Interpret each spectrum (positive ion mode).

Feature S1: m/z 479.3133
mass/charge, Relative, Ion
479.3115, 100, C29H44NaO4+ precursor
89.0597, 12, 
73.0289, 8, C3H5O2+
114.9635, 5, 
116.8705, 4, 
Call: Likely formula C29H44O4 ([M+Na]+, ion C29H44NaO4+). This ion alone may not settle the call. Confidence 0.91. Observed at 423 s.

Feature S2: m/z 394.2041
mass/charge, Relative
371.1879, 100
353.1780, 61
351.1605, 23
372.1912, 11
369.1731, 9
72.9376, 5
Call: Unknown. Observed at 431 s.

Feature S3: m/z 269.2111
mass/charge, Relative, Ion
81.0700, 100, C6H9+ (loss of C10H20O3)
95.0855, 94, C7H11+ (loss of C9H18O3)
109.1011, 90, C8H13+ (loss of C8H16O3)
251.1794, 50, 
250.1768, 38, 
199.1483, 36, C15H19+ (loss of CH10O3)
71.0493, 34, C4H7O+ (loss of C12H22O2)
67.0546, 33, C5H7+
121.1007, 31, C9H13+ (loss of C7H16O3)
139.1112, 29, C9H15O+ (loss of C7H14O2)
93.0699, 28, C7H9+ (loss of C9H20O3)
251.2024, 28, 
69.0703, 28, C5H9+
105.0699, 27, C8H9+ (loss of C8H20O3)
185.1294, 26, 
135.1165, 26, C10H15+ (loss of C6H14O3)
159.1169, 25, 
248.1414, 25, 
Call: The ion is C16H29O3+. Confidence 0.98. Observed at 283 s.

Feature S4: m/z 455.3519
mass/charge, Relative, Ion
89.0598, 100, 
95.0854, 87, C7H11+
133.0860, 45, 
73.0286, 36, C3H5O2+
109.1013, 29, C8H13+
135.1165, 28, C10H15+
119.0854, 27, C9H11+
270.8322, 26, 
218.0672, 25, 
177.1657, 25, 
57.9804, 24, 
398.7381, 24, 
216.9196, 22, 
70.9061, 17, 
Call: The ion is C30H47O3+. Confidence 0.94. Observed at 404 s.

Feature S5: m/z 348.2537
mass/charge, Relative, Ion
348.2533, 100, C21H34NO3+ precursor
93.0699, 4, C7H9+
105.0697, 4, C8H9+
70.0654, 4, C4H8N+
81.0702, 4, C6H9+
331.1897, 3, 
159.1166, 3, C12H15+ (loss of C9H19NO3)
95.0856, 3, C7H11+
286.2188, 2, 
228.0493, 2, 
304.2292, 2, 
128.1538, 2, 
80.9148, 2, 
58.8941, 2, 
Call: The ion is C21H34NO3+. Confidence 0.94. Observed at 262 s.

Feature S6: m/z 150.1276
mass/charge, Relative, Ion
150.1276, 100, C10H16N+ precursor
68.0498, 19, C4H6N+ (loss of C6H10)
109.0758, 8, 
135.1044, 3, C9H13N+•
110.0601, 3, 
107.8527, 3, 
105.0334, 3, 
68.0222, 3, 
Call: The ion is C10H16N+. Confidence 0.99. Observed at 573 s.

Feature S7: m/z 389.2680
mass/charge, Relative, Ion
353.2473, 100, C24H33O2+ (loss of 2 H2O)
371.2583, 70, C24H35O3+ (loss of H2O)
389.2726, 67, C24H37O4+ precursor
335.2370, 33, C24H31O+ (loss of 3 H2O)
95.0856, 30, C7H11+
159.1168, 25, C12H15+
105.0700, 23, C8H9+
81.0700, 23, C6H9+
121.1012, 23, C9H13+
107.0855, 15, C8H11+
69.0703, 14, C5H9+
93.0698, 12, C7H9+
133.1012, 12, C10H13+
145.1010, 11, C11H13+
119.0851, 11, C9H11+
109.1009, 11, C8H13+
99.0440, 10, C5H7O2+
227.1805, 10, C17H23+ (loss of C7H14O4)
Call: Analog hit: cholic acid | CC(CCC(=O)O)C1CCC2C3C(O)CC4CC(O)CCC4(C)C3CC(O)C12C | [M+H-H2O]+ | delta -2.0157 | -H2. That gives C24H37O4+. Treat the relationship as a lead only. Observed at 262 s.

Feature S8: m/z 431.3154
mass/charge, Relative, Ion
413.3050, 100, C27H41O3+ (loss of H2O)
146.0270, 19, 
95.0855, 17, C7H11+
159.1168, 16, C12H15+
145.1013, 16, C11H13+
414.3080, 15, 
199.1483, 14, C15H19+
213.1641, 13, C16H21+
107.0855, 12, C8H11+
147.1168, 12, C11H15+
81.0701, 11, 
121.1011, 11, C9H13+
241.1949, 10, C18H25+ (loss of C9H18O4)
133.1012, 10, C10H13+
227.1791, 10, C17H23+
173.1320, 10, C13H17+
105.0699, 10, C8H9+
93.0701, 9, 
Call: C27H46O6, [M+H-2H2O]+, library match (level 2). SMILES CC(CCCC(CO)C(=O)O)C1CCC2C3C(O)CC4CC(O)CCC4(C)C3CC(O)C12C. Observed at 264 s.

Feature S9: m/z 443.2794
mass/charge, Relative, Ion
443.2812, 100, C27H39O5+ precursor
269.1890, 85, C19H25O+ (loss of C8H14O4)
107.0853, 78, C8H11+
121.1009, 71, C9H13+
95.0854, 50, C7H11+
145.1012, 49, C11H13+
81.0701, 48, C6H9+
99.0440, 44, C5H7O2+
119.0853, 44, C9H11+
159.1169, 44, C12H15+
133.1009, 42, C10H13+
149.0959, 40, C10H13O+
109.1013, 38, C8H13+
173.1330, 38, C13H17+
135.1172, 32, C10H15+
105.0700, 23, C8H9+
147.1165, 23, C11H15+
251.1796, 23, C19H23+ (loss of C8H16O5)
Call: The ion is C27H39O5+. Confidence 0.92. Observed at 294 s.

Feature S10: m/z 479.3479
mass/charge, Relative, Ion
461.3376, 100, C27H45N2O4+ (loss of H2O)
479.3501, 37, C27H47N2O5+ precursor
462.3388, 11, 
443.3251, 8, C27H43N2O3+ (loss of 2 H2O)
269.1905, 5, 
287.1994, 5, C19H27O2+ (loss of C8H20N2O3)
271.2050, 4, C19H27O+
Call: Tentative composition C27H47N2O5+. Confidence 0.77. Observed at 274 s.

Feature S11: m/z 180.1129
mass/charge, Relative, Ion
180.1127, 100, C9H14N3O+ precursor
138.1022, 42, C7H12N3+ (loss of C2H2O)
116.9719, 25, 
162.1026, 21, C9H12N3+ (loss of H2O)
139.0974, 17, 
121.0761, 16, C7H9N2+ (loss of C2H5NO)
155.9745, 13, 
97.0760, 12, C5H9N2+ (loss of C4H5NO)
139.0861, 12, C7H11N2O+ (loss of C2H3N)
137.1069, 12, C8H13N2+ (loss of HNCO)
156.9685, 11, 
140.0679, 10, 
56.0500, 10, C3H6N+ (loss of C6H8N2O)
163.0864, 9, C9H11N2O+ (loss of NH3)
139.9878, 8, 
163.0966, 8, 
136.0867, 7, C7H10N3+ (loss of C2H4O)
138.0911, 7, C8H12NO+ (loss of CH2N2)
Call: The ion is C9H14N3O+. Confidence 0.99. Observed at 708 s.

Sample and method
Species: Mus musculus
Instrument: Q Exactive
Study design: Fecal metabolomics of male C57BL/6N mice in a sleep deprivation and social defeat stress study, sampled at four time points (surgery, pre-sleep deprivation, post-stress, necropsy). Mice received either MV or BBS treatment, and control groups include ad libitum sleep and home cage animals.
Time: surgery
Treatment: MV
Extract: methanol-water (1:1)
Sleep: sleep deprivation
Material: stool
Strain: C57BL/6N
Latitude and longitude as deposited: 42.06 N, 87.67 W
Method: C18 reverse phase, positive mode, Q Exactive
Title: ONR Primary - Stool
Keywords: sleep, GNPS, ONR, Stool, Metabolomics
